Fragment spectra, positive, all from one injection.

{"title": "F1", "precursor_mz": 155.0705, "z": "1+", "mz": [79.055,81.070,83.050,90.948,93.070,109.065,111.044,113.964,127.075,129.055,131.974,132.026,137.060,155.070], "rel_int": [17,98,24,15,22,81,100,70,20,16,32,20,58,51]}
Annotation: Composition C8H11O3+; not identified further. (p = 1.00). Retention 1.0 min.

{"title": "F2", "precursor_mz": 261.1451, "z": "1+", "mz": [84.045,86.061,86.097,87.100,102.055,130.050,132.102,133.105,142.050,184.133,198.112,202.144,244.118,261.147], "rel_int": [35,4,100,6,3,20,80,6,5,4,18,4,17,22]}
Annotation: Putatively gamma-Glutamylleucine (C11H20N2O5, [M+H]+): O=C(CCC(N)C(=O)O)NC(CC(C)C)C(=O)O Isomers are not excluded. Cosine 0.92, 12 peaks. Retention 1.1 min.

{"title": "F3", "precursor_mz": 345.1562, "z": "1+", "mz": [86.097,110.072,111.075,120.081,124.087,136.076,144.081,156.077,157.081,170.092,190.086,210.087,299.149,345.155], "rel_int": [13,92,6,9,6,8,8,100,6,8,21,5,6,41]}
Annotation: Level 3: related to the [M+H]+ ion of a known compound, O=C(Cc1ccccc1)NC(Cc1cnc[nH]1)C(=O)O, with +C3H5NO (+71.0371 Da). That gives C17H20N4O4 ([M+H]+). The formula is firmer than the structure. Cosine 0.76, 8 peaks. Retention 1.1 min.

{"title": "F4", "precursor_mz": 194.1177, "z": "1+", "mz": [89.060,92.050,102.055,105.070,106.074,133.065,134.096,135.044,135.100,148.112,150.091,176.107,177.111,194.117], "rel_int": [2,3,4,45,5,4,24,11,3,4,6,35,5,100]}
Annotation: Likely formula C11H15NO2 ([M+H]+, ion C11H16NO2+). (p = 0.72). Retention 1.1 min.

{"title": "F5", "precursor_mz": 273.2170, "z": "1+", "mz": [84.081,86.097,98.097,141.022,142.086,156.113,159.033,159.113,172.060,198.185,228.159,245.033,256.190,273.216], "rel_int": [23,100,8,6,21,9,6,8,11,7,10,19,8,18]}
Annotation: Tentative composition C14H29N2O3+. (p = 0.82). Retention 1.1 min.

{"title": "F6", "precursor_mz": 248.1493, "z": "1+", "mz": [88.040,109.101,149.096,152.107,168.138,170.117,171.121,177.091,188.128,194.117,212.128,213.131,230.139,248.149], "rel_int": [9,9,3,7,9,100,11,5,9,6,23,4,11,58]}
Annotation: Likely formula C11H21NO5 ([M+H]+, ion C11H22NO5+). (p = 0.99). Retention 1.1 min.

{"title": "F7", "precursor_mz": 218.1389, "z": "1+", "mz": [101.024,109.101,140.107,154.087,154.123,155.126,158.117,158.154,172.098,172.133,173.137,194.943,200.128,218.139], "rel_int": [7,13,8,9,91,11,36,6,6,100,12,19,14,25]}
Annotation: Composition C10H20NO4+; not identified further. (p = 1.00). Retention 1.1 min.

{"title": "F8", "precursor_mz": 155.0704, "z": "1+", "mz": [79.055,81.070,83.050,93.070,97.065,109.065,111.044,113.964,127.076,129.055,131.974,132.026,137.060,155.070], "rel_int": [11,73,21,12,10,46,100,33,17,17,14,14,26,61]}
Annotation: Composition C8H11O3+; not identified further. (p = 1.00). Retention 1.1 min.

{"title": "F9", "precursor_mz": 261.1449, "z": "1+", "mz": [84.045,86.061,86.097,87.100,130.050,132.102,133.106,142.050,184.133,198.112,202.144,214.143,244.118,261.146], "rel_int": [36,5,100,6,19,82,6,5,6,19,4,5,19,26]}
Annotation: Level 2: gamma-Glutamylleucine | C11H20N2O5 | [M+H]+ | CC(C)CC(NC(=O)CCC(N)C(=O)O)C(=O)O Stereochemistry is not determined. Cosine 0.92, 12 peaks. Retention 1.2 min.

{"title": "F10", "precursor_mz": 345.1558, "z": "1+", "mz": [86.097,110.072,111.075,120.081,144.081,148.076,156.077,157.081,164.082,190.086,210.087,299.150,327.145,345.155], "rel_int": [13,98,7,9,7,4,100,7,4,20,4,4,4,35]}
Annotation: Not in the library, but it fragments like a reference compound (O=C(Cc1ccccc1)NC(Cc1cnc[nH]1)C(=O)O) offset by +71.0371 = +C3H5NO. Likely C17H20N4O4, observed as [M+H]+. Treat the relationship as a lead only. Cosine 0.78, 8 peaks. Retention 1.2 min.

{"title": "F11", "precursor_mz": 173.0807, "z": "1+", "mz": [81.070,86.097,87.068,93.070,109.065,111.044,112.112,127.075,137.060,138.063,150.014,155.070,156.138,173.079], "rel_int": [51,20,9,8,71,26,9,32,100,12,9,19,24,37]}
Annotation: The ion is best explained as C8H13O4+. Retention 1.2 min.

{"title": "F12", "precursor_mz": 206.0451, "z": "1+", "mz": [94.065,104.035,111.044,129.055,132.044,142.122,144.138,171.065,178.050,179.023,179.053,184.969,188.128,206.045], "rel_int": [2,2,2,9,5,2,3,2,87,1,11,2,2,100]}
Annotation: Likely formula C10H7NO4 ([M+H]+, ion C10H8NO4+). (p = 0.95). Retention 1.2 min.
Structure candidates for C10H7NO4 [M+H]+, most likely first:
  xanthurenic acid, O=C(O)c1cc(O)c2cccc(O)c2n1, p=0.28
  other, p=0.72

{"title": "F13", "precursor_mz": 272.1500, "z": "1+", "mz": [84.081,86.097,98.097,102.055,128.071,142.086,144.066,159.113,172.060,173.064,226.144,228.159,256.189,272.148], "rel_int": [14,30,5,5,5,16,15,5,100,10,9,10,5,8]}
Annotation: Composition C13H22NO5+; not identified further. (p = 0.96). Retention 1.2 min.

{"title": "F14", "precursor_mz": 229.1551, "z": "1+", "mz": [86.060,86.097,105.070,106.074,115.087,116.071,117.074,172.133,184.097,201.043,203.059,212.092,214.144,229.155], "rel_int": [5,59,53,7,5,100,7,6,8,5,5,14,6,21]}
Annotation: Likely formula C11H20N2O3 ([M+H]+, ion C11H21N2O3+). Likely class: Carboxylic acids and derivatives. (p = 0.98). Retention 1.2 min.
Structure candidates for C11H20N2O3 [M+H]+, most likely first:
  H-Ile-Pro-OH, CCC(C)C(N)C(=O)N1CCCC1C(=O)O, p=0.15
  Leucylproline, CC(C)CC(N)C(=O)N1CCCC1C(=O)O, p=0.12
  other, p=0.73

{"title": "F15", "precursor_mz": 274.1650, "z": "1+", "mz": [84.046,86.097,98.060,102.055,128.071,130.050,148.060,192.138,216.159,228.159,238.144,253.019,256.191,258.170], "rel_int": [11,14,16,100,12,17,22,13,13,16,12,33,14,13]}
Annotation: Likely formula C13H23NO5 ([M+H]+, ion C13H24NO5+). (p = 0.93). Retention 1.3 min.

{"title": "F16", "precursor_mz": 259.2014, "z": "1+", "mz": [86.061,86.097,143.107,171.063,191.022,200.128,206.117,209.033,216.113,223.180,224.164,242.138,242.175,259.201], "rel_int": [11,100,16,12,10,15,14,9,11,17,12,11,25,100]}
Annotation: Likely formula C13H26N2O3 ([M+H]+, ion C13H27N2O3+). Likely class: Fatty Acyls. (p = 0.88). Retention 1.3 min.
Structure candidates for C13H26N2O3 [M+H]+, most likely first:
  NCCCCCNC(=O)CCCCCCC(=O)O (in silico), p=0.16
  other, p=0.84

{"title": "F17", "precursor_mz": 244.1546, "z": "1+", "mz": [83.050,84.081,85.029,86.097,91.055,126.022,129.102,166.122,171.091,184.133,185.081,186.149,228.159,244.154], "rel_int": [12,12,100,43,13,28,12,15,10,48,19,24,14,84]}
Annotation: Lipid: CAR 5:1 (C12H21NO4, [M+H]+). Retention 1.3 min.

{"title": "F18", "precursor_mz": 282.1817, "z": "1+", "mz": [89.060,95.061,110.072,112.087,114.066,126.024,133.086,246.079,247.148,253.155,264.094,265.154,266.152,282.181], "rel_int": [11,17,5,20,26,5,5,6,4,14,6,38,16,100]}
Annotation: Composition C14H24N3O3+; not identified further. (p = 0.97). Retention 1.3 min.
Structure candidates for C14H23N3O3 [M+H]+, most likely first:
  O=C(O)CCCCCCCC(=O)NCCc1cnc[nH]1 (in silico), p=0.12
  3-(1H-imidazol-5-yl)-2-(octanoylamino)propanoic acid, CCCCCCCC(=O)NC(Cc1cnc[nH]1)C(=O)O, p=0.06
  His-C8:0, CCCCCCCC(=O)NC(Cc1ncc[nH]1)C(=O)O, p=0.05
  other, p=0.77

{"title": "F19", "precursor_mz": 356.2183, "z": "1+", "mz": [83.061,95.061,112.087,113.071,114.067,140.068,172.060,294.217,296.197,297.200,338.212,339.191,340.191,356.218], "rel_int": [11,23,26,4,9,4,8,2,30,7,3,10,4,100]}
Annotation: Tentative composition C17H30N3O5+. (p = 0.63). Retention 1.3 min.

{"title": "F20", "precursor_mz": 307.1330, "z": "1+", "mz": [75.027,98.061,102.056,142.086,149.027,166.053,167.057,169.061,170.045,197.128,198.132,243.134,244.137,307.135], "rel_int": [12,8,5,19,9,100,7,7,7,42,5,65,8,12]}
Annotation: Likely formula C12H22N2O5S ([M+H]+, ion C12H23N2O5S+). Likely class: Carboxylic acids and derivatives. (p = 0.97). Retention 1.3 min.

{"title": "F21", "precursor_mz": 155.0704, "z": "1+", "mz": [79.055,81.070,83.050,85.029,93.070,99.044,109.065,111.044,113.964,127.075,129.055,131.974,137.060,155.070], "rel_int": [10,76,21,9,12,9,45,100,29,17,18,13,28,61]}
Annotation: Composition C8H11O3+; not identified further. (p = 1.00). Retention 1.3 min.

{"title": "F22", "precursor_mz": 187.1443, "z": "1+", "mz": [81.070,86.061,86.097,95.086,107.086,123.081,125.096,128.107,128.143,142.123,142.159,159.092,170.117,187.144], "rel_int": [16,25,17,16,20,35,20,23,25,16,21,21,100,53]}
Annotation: Composition C9H19N2O2+; not identified further. (p = 0.98). Retention 1.4 min.

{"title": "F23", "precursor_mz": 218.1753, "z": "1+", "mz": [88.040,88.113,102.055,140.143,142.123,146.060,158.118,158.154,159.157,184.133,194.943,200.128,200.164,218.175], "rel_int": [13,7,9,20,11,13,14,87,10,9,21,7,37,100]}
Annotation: Likely formula C11H23NO3 ([M+H]+, ion C11H24NO3+). (p = 0.99). Retention 1.4 min.

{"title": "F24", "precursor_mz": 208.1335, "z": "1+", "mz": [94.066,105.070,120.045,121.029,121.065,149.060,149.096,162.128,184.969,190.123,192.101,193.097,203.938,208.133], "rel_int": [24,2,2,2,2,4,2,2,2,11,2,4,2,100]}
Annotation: Composition C12H18NO2+; not identified further. (p = 0.99). Retention 1.4 min.

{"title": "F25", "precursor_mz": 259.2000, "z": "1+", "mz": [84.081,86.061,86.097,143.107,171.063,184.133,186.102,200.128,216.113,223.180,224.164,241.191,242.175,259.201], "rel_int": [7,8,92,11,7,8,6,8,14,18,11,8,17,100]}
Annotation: Likely formula C13H26N2O3 ([M+H]+, ion C13H27N2O3+). Likely class: Fatty Acyls. (p = 0.91). Retention 1.4 min.
Structure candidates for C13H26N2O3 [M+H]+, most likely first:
  NCCCCCNC(=O)CCCCCCC(=O)O (in silico), p=0.16
  other, p=0.84

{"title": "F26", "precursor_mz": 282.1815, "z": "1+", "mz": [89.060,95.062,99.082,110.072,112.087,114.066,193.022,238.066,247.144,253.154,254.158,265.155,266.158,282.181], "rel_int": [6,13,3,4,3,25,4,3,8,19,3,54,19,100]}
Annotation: Composition C14H24N3O3+; not identified further. (p = 0.97). Retention 1.4 min.
Structure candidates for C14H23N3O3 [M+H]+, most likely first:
  O=C(O)CCCCCCCC(=O)NCCc1cnc[nH]1 (in silico), p=0.12
  3-(1H-imidazol-5-yl)-2-(octanoylamino)propanoic acid, CCCCCCCC(=O)NC(Cc1cnc[nH]1)C(=O)O, p=0.06
  His-C8:0, CCCCCCCC(=O)NC(Cc1ncc[nH]1)C(=O)O, p=0.05
  other, p=0.77

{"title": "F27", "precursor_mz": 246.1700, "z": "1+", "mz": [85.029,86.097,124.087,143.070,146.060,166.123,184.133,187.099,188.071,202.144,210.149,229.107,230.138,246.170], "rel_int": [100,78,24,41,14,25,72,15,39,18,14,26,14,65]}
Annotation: Composition C12H24NO4+; not identified further. (p = 0.98). Retention 1.4 min.

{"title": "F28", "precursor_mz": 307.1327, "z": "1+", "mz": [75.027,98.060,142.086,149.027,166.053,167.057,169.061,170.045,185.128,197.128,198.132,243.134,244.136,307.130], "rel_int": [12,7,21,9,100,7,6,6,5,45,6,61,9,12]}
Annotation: Likely formula C12H22N2O5S ([M+H]+, ion C12H23N2O5S+). Likely class: Carboxylic acids and derivatives. (p = 0.97). Retention 1.4 min.

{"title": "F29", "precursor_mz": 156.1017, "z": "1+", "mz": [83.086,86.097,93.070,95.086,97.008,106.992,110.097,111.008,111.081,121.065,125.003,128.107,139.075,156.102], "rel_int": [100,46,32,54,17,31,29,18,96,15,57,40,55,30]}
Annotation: Composition C8H14NO2+; not identified further. (p = 1.00). Retention 1.5 min.

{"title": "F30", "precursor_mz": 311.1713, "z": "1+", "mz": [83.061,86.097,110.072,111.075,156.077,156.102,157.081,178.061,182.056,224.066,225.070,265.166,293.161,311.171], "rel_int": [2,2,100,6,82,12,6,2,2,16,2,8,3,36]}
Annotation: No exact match. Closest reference: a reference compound, CCCCC(=O)NC(Cc1c[nH]cn1)C(=O)O ([M+H]+ 240.1343), shifted by +71.0371 (+C3H5NO). Formula C14H22N4O4, [M+H]+. The formula is firmer than the structure. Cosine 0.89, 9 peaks. Retention 1.5 min.

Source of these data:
Organism listed for the study: Homo sapiens
MS platform: Q Exactive
Preparation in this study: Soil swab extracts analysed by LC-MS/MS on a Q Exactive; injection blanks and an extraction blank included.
Run details: time: 18 days since placement; material: soil beneath corpse left hip; treatment: corpse decomposition; health: post rupture; setting: pine forest
Project: Soil from Forensics Body Decomposition Project
